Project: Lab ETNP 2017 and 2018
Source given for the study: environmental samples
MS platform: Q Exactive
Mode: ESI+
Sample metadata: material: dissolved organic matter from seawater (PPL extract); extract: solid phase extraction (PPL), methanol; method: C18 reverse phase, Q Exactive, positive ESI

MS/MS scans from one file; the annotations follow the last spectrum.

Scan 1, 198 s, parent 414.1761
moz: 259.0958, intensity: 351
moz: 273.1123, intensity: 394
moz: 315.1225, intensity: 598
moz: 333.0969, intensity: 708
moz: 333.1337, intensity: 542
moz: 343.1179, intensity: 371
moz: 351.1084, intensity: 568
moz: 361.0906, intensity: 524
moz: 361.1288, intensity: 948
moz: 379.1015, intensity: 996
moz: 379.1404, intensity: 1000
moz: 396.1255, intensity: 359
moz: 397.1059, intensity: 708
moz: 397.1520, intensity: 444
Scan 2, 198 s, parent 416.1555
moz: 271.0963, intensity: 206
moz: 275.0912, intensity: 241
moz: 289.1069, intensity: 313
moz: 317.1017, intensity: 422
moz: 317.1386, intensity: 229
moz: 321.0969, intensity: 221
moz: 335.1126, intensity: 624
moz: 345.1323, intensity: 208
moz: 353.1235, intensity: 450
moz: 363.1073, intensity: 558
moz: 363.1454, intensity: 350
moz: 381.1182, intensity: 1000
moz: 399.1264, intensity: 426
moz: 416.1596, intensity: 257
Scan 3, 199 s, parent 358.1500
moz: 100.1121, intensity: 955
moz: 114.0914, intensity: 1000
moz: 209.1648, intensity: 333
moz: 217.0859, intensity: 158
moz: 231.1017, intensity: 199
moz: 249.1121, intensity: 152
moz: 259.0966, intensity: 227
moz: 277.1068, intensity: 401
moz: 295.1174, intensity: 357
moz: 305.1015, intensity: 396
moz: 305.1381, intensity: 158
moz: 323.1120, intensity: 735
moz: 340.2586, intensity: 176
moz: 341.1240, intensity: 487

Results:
1 (414.1761): Ion C19H28NO9+, likely [M+NH4]+ of C19H24O9; structure open.
Annotated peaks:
379.1404 C19H23O8+ (H2O + NH3 lost)
361.1288 C19H21O7+ (2 H2O + NH3 lost)
351.1084 C17H19O8+ (C2H9NO lost)
343.1179 C19H19O6+ (H9NO3 lost)
333.1337 C18H21O6+ (CH7NO3 lost)
333.0969 C17H17O7+ (C2H11NO2 lost)
315.1225 C18H19O5+ (CH9NO4 lost)
273.1123 C16H17O4+
2 (416.1555): Ion C18H26NO10+, likely [M+NH4]+ of C18H22O10; structure open. Estimated probability 0.97.
Annotated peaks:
416.1596 C18H26NO10+ precursor
381.1182 C18H21O9+ (H2O + NH3 lost)
363.1073 C18H19O8+ (2 H2O + NH3 lost)
353.1235 C17H21O8+ (CH5NO2 lost)
335.1126 C17H19O7+ (CH7NO3 lost)
321.0969 C16H17O7+ (C2H9NO3 lost)
317.1017 C17H17O6+ (CH9NO4 lost)
289.1069 C16H17O5+
275.0912 C15H15O5+
271.0963 C16H15O4+
3 (358.1500): Composition C16H24NO8+; not identified further.
Annotated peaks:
341.1240 C16H21O8+ (NH3 lost)
323.1120 C16H19O7+ (H2O + NH3 lost)
305.1015 C16H17O6+ (2 H2O + NH3 lost)
295.1174 C15H19O6+ (CH5NO2 lost)
277.1068 C15H17O5+ (CH7NO3 lost)
259.0966 C15H15O4+ (CH9NO4 lost)
249.1121 C14H17O4+
231.1017 C14H15O3+
217.0859 C13H13O3+
